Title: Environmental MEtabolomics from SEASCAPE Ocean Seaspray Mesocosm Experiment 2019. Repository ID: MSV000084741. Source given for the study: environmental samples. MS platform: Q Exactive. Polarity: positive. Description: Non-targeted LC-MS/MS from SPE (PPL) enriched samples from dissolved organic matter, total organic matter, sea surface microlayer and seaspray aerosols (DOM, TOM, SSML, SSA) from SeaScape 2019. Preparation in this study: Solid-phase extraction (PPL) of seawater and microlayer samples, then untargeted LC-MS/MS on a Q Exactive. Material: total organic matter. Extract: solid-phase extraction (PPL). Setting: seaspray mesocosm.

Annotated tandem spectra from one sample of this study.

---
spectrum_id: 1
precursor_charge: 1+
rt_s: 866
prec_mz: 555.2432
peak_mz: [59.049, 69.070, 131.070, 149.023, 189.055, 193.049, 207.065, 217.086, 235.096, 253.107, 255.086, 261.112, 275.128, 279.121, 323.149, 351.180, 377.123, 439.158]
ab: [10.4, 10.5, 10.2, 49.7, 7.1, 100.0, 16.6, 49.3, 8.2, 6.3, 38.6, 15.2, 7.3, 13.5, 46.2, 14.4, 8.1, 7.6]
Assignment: Ion formula probably C27H39O12+.
Peak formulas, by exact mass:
  59.049 C3H7O+
  69.070 C5H9+
  131.070 C6H11O3+
  149.023 C8H5O3+
  189.055 C11H9O3+
  193.049 C10H9O4+
  207.065 C11H11O4+
  217.086 C13H13O3+
  235.096 C13H15O4+
  253.107 C13H17O5+
  255.086 C12H15O6+
  261.112 C15H17O4+
  275.128 C16H19O4+
  323.149 C17H23O6+
  351.180 C19H27O6+
  377.123 C19H21O8+

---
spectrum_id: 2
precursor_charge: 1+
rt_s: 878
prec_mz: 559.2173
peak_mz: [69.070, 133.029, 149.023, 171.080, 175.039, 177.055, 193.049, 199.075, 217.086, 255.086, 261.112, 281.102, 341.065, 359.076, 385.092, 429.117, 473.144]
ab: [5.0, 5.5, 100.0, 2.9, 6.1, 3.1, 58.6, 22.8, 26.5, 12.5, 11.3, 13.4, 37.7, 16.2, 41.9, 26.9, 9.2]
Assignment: Level 4: C29H35O11+.
Peak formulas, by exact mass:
  69.070 C5H9+
  133.029 C8H5O2+
  149.023 C8H5O3+
  175.039 C10H7O3+
  193.049 C10H9O4+
  199.075 C13H11O2+
  217.086 C13H13O3+
  255.086 C12H15O6+
  261.112 C15H17O4+
  281.102 C14H17O6+
  341.065 C18H13O7+
  359.076 C18H15O8+
  385.092 C20H17O8+
  429.117 C22H21O9+
  473.144 C24H25O10+

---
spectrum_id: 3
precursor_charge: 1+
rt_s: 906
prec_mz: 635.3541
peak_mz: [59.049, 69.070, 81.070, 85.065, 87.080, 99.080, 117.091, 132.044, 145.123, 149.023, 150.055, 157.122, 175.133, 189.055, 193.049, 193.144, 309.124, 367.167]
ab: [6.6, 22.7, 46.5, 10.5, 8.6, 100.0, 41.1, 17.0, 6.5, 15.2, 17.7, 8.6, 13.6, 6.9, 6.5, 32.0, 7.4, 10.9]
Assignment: Likely formula C33H50N2O10 ([M+H]+, ion C33H51N2O10+). Class: Benzene and substituted derivatives.
Peak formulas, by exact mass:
  59.049 C3H7O+
  69.070 C5H9+
  81.070 C6H9+
  85.065 C5H9O+
  87.080 C5H11O+
  99.080 C6H11O+
  117.091 C6H13O2+
  132.044 C8H6NO+
  145.123 C8H17O2+
  149.023 C8H5O3+
  150.055 C8H8NO2+
  157.122 C9H17O2+
  175.133 C9H19O3+
  189.055 C11H9O3+
  193.049 C10H9O4+
  193.144 C9H21O4+
  309.124 C18H17N2O3+

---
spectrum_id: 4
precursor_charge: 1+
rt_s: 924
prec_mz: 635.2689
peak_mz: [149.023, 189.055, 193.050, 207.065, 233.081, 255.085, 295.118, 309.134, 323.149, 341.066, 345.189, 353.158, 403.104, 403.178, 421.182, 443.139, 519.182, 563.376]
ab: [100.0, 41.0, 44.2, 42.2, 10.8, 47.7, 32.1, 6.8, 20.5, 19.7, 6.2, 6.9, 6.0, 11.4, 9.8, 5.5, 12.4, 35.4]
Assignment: Likely formula C32H42O13 ([M+H]+, ion C32H43O13+). Another ion of the same compound would help confirm this.
Peak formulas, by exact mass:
  149.023 C8H5O3+
  189.055 C11H9O3+
  193.050 C10H9O4+
  207.065 C11H11O4+
  233.081 C13H13O4+
  295.118 C15H19O6+
  323.149 C17H23O6+
  341.066 C18H13O7+
  353.158 C18H25O7+

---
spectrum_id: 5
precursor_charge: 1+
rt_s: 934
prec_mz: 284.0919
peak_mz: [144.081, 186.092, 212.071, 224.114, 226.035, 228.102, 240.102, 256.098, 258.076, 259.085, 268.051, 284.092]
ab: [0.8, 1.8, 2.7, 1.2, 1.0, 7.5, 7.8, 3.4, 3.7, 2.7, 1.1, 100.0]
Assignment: Composition C16H14NO4+; not identified further.
Peak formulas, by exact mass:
  144.081 C10H10N+
  186.092 C12H12NO+
  212.071 C13H10NO2+
  228.102 C14H14NO2+
  240.102 C15H14NO2+
  256.098 C15H14NO3+
  258.076 C14H12NO4+
  284.092 C16H14NO4+ (precursor)

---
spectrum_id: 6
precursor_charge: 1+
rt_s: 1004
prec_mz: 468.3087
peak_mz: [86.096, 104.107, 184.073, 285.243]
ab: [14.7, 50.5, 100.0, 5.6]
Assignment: Composition C22H47NO7P+; not identified further. Class: Glycerophospholipids.
Peak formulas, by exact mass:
  86.096 C5H12N+
  104.107 C5H14NO+
  184.073 C5H15NO4P+

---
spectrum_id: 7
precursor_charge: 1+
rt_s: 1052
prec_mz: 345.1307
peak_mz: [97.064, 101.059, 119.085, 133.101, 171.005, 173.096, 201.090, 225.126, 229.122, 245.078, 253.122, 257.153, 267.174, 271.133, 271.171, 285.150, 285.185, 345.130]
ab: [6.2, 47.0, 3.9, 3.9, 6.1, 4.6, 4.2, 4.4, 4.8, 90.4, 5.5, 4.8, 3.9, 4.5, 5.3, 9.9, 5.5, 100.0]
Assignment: Composition C17H22NaO6+; not identified further. Possibly formed in the source.
Peak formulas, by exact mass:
  97.064 C6H9O+
  101.059 C5H9O2+
  119.085 C9H11+
  133.101 C10H13+
  173.096 C12H13O+
  201.090 C13H13O2+
  229.122 C15H17O2+
  245.078 C12H14NaO4+
  253.122 C17H17O2+
  271.133 C17H19O3+
  345.130 C17H22NaO6+ (precursor)

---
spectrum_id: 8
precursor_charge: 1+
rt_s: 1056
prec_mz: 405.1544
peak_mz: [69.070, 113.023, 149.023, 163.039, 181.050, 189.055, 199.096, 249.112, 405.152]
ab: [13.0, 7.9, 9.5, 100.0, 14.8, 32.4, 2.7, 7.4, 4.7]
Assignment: Ion formula probably C21H25O8+.
Peak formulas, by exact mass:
  69.070 C5H9+
  113.023 C5H5O3+
  149.023 C8H5O3+
  163.039 C9H7O3+
  181.050 C9H9O4+
  189.055 C11H9O3+
  249.112 C14H17O4+
  405.152 C21H25O8+ (precursor)

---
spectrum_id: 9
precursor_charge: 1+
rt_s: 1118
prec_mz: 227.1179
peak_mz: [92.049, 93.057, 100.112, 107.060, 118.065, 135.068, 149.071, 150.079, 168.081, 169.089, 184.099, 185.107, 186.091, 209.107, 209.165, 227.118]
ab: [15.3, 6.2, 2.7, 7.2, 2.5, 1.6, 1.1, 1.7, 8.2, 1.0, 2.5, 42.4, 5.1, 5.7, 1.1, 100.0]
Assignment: Composition C14H15N2O+; not identified further. Class: Benzene and substituted derivatives.
Peak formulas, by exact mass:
  92.049 C6H6N+
  93.057 C6H7N+•
  107.060 C6H7N2+
  118.065 C8H8N+
  168.081 C12H10N+
  185.107 C12H13N2+
  186.091 C12H12NO+
  209.107 C14H13N2+
  227.118 C14H15N2O+ (precursor)

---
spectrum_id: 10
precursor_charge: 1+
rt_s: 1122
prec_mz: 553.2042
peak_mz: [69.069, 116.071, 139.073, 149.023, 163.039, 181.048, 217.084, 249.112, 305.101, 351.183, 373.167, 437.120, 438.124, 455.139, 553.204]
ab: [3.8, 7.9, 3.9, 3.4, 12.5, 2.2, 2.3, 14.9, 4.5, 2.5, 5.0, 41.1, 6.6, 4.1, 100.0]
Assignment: Likely formula C28H34O10 ([M+Na]+, ion C28H34NaO10+).
Peak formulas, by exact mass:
  69.069 C5H9+
  139.073 C6H12NaO2+
  149.023 C8H5O3+
  163.039 C9H7O3+
  181.048 C7H10NaO4+
  249.112 C14H17O4+
  305.101 C16H17O6+
  437.120 C22H22NaO8+
  553.204 C28H34NaO10+ (precursor)

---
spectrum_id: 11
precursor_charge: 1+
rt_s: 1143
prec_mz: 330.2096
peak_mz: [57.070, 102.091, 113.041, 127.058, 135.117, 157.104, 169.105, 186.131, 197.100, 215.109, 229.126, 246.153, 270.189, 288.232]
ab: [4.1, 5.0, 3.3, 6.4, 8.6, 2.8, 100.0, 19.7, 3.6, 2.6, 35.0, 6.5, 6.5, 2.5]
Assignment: Likely formula C17H31NO3S ([M+H]+, ion C17H32NO3S+). Class: Carboxylic acids and derivatives.
Peak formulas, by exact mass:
  57.070 C4H9+
  102.091 C5H12NO+
  127.058 C7H11S+
  135.117 C10H15+
  169.105 C10H17S+
  186.131 C10H20NS+
  229.126 C12H21O2S+
  246.153 C12H24NO2S+
  270.189 C15H28NOS+

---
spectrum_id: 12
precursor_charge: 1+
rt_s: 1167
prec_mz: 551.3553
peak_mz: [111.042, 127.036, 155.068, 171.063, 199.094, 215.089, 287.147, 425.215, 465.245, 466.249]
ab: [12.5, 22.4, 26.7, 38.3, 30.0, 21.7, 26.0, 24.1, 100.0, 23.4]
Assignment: Likely formula C29H52O8 ([M+Na]+, ion C29H52NaO8+). Class: Benzene and substituted derivatives.
Chance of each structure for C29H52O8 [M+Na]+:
  CCCCCCC(C)(C)c1ccc(OCCOCCOCCOCCOCCOCCOCCO)cc1 (48%)
  CCC(C)(C)CC(C)(C)c1ccc(OCCOCCOCCOCCOCCOCCOCCO)cc1 (in silico) (3%)
  not listed (49%)
Peak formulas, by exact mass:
  111.042 C4H8NaO2+
  127.036 C4H8NaO3+
  155.068 C6H12NaO3+
  171.063 C6H12NaO4+
  199.094 C8H16NaO4+
  215.089 C8H16NaO5+
  287.147 C12H24NaO6+
  425.215 C20H34NaO8+
  465.245 C23H38NaO8+
